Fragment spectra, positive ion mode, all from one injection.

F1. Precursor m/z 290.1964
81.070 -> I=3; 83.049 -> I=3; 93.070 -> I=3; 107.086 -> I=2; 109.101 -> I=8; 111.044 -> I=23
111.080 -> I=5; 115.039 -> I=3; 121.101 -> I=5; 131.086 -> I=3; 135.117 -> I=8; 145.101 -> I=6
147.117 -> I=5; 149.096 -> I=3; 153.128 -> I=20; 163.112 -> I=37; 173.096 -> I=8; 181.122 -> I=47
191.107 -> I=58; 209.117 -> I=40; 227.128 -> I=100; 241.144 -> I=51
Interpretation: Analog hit: 4-Oxododecanedioic acid | O=C(O)CCCCCCCC(=O)CCC(=O)O | [M+NH4]+ | delta +28.0313 | +C2H4. Ion C14H28NO5+, neutral C14H24O5. The scaffold is a hypothesis. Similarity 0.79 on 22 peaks. Eluted at 9.0 min.
Peaks:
m/z 227.128 C12H19O4+ (C2H9NO lost)
m/z 209.117 C12H17O3+ (C2H11NO2 lost)
m/z 191.107 C12H15O2+ (C2H13NO3 lost)
m/z 181.122 C11H17O2+ (C3H11NO3 lost)
m/z 173.096 C12H13O+ (C2H15NO4 lost)
m/z 163.112 C11H15O+ (C3H13NO4 lost)
m/z 153.128 C10H17O+ (C4H11NO4 lost)
m/z 149.096 C10H13O+ (C4H15NO4 lost)
m/z 147.117 C11H15+ (C3H13NO5 lost)
m/z 145.101 C11H13+ (C3H15NO5 lost)
m/z 135.117 C10H15+ (C4H13NO5 lost)
m/z 121.101 C9H13+ (C5H15NO5 lost)
m/z 111.080 C7H11O+ (C7H17NO4 lost)
m/z 111.044 C6H7O2+ (C8H21NO3 lost)
m/z 109.101 C8H13+ (C6H15NO5 lost)
m/z 107.086 C8H11+ (C6H17NO5 lost)
m/z 93.070 C7H9+ (C7H19NO5 lost)
m/z 83.049 C5H7O+

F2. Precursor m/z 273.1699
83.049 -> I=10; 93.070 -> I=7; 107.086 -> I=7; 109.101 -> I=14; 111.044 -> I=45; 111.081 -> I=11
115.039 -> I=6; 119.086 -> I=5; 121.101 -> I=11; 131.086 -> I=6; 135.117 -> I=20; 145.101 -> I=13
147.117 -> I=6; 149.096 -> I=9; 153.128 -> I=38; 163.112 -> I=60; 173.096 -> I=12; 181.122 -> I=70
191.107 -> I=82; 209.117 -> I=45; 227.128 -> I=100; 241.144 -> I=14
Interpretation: Ion C14H25O5+, likely [M+H]+ of C14H24O5; structure open. Eluted at 9.1 min.
Peaks:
m/z 241.144 C13H21O4+ (CH4O lost)
m/z 227.128 C12H19O4+ (C2H6O lost)
m/z 209.117 C12H17O3+ (C2H8O2 lost)
m/z 191.107 C12H15O2+ (C2H10O3 lost)
m/z 181.122 C11H17O2+ (C3H8O3 lost)
m/z 173.096 C12H13O+ (C2H12O4 lost)
m/z 163.112 C11H15O+ (C3H10O4 lost)
m/z 153.128 C10H17O+ (C4H8O4 lost)
m/z 149.096 C10H13O+ (C4H12O4 lost)
m/z 147.117 C11H15+ (C3H10O5 lost)
m/z 145.101 C11H13+ (C3H12O5 lost)
m/z 135.117 C10H15+ (C4H10O5 lost)
m/z 131.086 C10H11+ (C4H14O5 lost)
m/z 121.101 C9H13+ (C5H12O5 lost)
m/z 119.086 C9H11+ (C5H14O5 lost)
m/z 115.039 C5H7O3+ (C9H18O2 lost)
m/z 111.081 C7H11O+ (C7H14O4 lost)
m/z 111.044 C6H7O2+ (C8H18O3 lost)
m/z 109.101 C8H13+ (C6H12O5 lost)
m/z 107.086 C8H11+ (C6H14O5 lost)
m/z 93.070 C7H9+ (C7H16O5 lost)
m/z 83.049 C5H7O+ (C9H18O4 lost)

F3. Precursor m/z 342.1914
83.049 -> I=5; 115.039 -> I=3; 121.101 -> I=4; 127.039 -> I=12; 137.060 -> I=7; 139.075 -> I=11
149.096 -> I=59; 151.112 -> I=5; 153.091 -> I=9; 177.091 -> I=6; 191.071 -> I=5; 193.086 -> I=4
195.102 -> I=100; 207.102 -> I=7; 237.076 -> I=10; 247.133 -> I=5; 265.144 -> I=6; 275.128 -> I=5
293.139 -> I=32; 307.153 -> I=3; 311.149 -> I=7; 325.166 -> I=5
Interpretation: Ion C17H28NO6+, likely [M+NH4]+ of C17H24O6; structure open. Eluted at 9.1 min.
Peaks:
m/z 325.166 C17H25O6+ (NH3 lost)
m/z 311.149 C16H23O6+ (CH5N lost)
m/z 293.139 C16H21O5+ (CH7NO lost)
m/z 275.128 C16H19O4+ (CH9NO2 lost)
m/z 265.144 C15H21O4+ (C2H7NO2 lost)
m/z 247.133 C15H19O3+ (C2H9NO3 lost)
m/z 207.102 C12H15O3+ (C5H13NO3 lost)
m/z 195.102 C11H15O3+ (C6H13NO3 lost)
m/z 193.086 C11H13O3+ (C6H15NO3 lost)
m/z 177.091 C11H13O2+ (C6H15NO4 lost)
m/z 153.091 C9H13O2+ (C8H15NO4 lost)
m/z 151.112 C10H15O+ (C7H13NO5 lost)
m/z 149.096 C10H13O+ (C7H15NO5 lost)
m/z 139.075 C8H11O2+
m/z 137.060 C8H9O2+
m/z 127.039 C6H7O3+
m/z 83.049 C5H7O+

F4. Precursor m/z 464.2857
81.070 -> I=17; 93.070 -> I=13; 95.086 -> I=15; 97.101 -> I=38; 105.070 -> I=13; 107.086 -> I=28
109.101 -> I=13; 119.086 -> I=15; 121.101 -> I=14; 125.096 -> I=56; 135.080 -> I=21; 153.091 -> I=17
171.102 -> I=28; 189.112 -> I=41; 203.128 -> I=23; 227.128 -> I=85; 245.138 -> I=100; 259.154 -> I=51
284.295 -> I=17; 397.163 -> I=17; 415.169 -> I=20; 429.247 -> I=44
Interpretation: Ion C22H42NO9+, likely [M+NH4]+ of C22H38O9; structure open. Eluted at 9.1 min.
Ranked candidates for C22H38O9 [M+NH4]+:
0.05 COC(=O)CCCCCCCC(=O)OCC(O)COC(=O)CCCCCCCC(=O)O (in silico)
0.04 COC(=O)CCCCCCCC(=O)OC(CO)COC(=O)CCCCCCCC(=O)O (in silico)
0.04 COC(=O)CCCCCCCC(=O)OCC(CO)OC(=O)CCCCCCCC(=O)O (in silico)
0.87 something else
Peaks:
m/z 284.295 C18H38NO+ (C4H4O8 lost)
m/z 259.154 C13H23O5+
m/z 245.138 C12H21O5+
m/z 227.128 C12H19O4+
m/z 203.128 C10H19O4+
m/z 189.112 C9H17O4+
m/z 171.102 C9H15O3+
m/z 153.091 C9H13O2+
m/z 135.080 C9H11O+
m/z 125.096 C8H13O+
m/z 121.101 C9H13+
m/z 119.086 C9H11+
m/z 109.101 C8H13+
m/z 107.086 C8H11+
m/z 105.070 C8H9+
m/z 97.101 C7H13+
m/z 95.086 C7H11+
m/z 93.070 C7H9+
m/z 81.070 C6H9+

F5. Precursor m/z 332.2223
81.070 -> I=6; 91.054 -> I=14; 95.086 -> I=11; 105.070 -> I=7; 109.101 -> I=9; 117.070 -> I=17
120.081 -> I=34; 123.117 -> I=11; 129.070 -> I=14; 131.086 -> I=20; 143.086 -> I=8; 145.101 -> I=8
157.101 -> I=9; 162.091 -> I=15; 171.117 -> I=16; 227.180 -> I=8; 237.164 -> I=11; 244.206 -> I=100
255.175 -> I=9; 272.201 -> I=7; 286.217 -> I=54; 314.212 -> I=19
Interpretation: The ion is C20H30NO3+. Eluted at 9.1 min.
Peaks:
m/z 314.212 C20H28NO2+ (H2O lost)
m/z 286.217 C19H28NO+ (CH2O2 lost)
m/z 272.201 C18H26NO+ (C2H4O2 lost)
m/z 255.175 C18H23O+ (C2H7NO2 lost)
m/z 244.206 C17H26N+ (C3H4O3 lost)
m/z 237.164 C18H21+ (C2H9NO3 lost)
m/z 227.180 C17H23+ (C3H7NO3 lost)
m/z 171.117 C13H15+ (C7H15NO3 lost)
m/z 162.091 C10H12NO+ (C10H18O2 lost)
m/z 157.101 C12H13+ (C8H17NO3 lost)
m/z 145.101 C11H13+ (C9H17NO3 lost)
m/z 143.086 C11H11+ (C9H19NO3 lost)
m/z 131.086 C10H11+
m/z 129.070 C10H9+
m/z 123.117 C9H15+
m/z 120.081 C8H10N+
m/z 117.070 C9H9+
m/z 109.101 C8H13+
m/z 105.070 C8H9+
m/z 95.086 C7H11+
m/z 91.054 C7H7+
m/z 81.070 C6H9+

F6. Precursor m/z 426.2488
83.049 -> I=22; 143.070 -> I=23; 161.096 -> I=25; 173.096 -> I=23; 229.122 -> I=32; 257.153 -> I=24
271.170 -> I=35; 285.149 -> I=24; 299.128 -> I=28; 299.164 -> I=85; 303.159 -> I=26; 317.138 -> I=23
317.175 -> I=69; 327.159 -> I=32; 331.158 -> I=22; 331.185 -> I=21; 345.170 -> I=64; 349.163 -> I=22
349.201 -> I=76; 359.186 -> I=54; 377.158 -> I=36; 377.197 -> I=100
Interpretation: Ion C22H36NO7+, likely [M+NH4]+ of C22H32O7; structure open. Eluted at 9.1 min.
Peaks:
m/z 377.197 C21H29O6+ (CH7NO lost)
m/z 359.186 C21H27O5+ (CH9NO2 lost)
m/z 349.201 C20H29O5+ (C2H7NO2 lost)
m/z 345.170 C20H25O5+ (C2H11NO2 lost)
m/z 327.159 C20H23O4+ (C2H13NO3 lost)
m/z 317.175 C19H25O4+ (C3H11NO3 lost)
m/z 299.164 C19H23O3+ (C3H13NO4 lost)
m/z 229.122 C15H17O2+ (C7H19NO5 lost)
m/z 173.096 C12H13O+
m/z 161.096 C11H13O+
m/z 143.070 C7H11O3+
m/z 83.049 C5H7O+

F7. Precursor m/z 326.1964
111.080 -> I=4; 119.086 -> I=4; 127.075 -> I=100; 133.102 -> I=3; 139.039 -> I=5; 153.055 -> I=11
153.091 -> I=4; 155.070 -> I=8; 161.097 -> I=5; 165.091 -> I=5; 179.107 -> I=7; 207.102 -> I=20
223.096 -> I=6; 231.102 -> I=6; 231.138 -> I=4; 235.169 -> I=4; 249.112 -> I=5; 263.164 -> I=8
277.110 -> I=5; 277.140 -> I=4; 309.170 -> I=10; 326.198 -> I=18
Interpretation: The ion is C17H28NO5+. Eluted at 9.1 min.
Peaks:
m/z 326.198 C17H28NO5+ (precursor)
m/z 309.170 C17H25O5+ (NH3 lost)
m/z 263.164 C16H23O3+ (CH5NO2 lost)
m/z 249.112 C14H17O4+ (C3H11NO lost)
m/z 231.102 C14H15O3+ (C3H13NO2 lost)
m/z 223.096 C12H15O4+ (C5H13NO lost)
m/z 207.102 C12H15O3+ (C5H13NO2 lost)
m/z 179.107 C11H15O2+ (C6H13NO3 lost)
m/z 165.091 C10H13O2+ (C7H15NO3 lost)
m/z 161.097 C11H13O+ (C6H15NO4 lost)
m/z 155.070 C8H11O3+ (C9H17NO2 lost)
m/z 153.055 C8H9O3+ (C9H19NO2 lost)
m/z 139.039 C7H7O3+ (C10H21NO2 lost)
m/z 127.075 C7H11O2+ (C10H17NO3 lost)
m/z 119.086 C9H11+

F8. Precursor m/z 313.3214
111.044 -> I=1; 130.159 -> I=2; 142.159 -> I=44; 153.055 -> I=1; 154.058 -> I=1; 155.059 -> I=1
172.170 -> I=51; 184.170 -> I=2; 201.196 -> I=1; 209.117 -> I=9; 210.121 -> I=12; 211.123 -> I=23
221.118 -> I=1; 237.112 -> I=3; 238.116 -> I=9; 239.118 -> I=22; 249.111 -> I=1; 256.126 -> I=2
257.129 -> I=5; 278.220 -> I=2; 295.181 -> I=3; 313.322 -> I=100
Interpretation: Ion C19H41N2O+, likely [M+H]+ of C19H40N2O; structure open. Class: Carboxylic acids and derivatives. Eluted at 9.1 min.
Ranked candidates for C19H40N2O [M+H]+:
0.13 CCCCCCCCNCCC(=O)NCCCCCCCC (in silico)
0.87 something else
Peaks:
m/z 313.322 C19H41N2O+ (precursor)
m/z 172.170 C10H22NO+ (C9H19N lost)
m/z 142.159 C9H20N+ (C10H21NO lost)

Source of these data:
Source given for the study: Ocean Environmental Samples
Instrument: Q Exactive
Setting: ocean, CCE P2107 cruise
Method: Q Exactive
Title: 220420 CCEP2107JA EnvMetabOrbi
Accession: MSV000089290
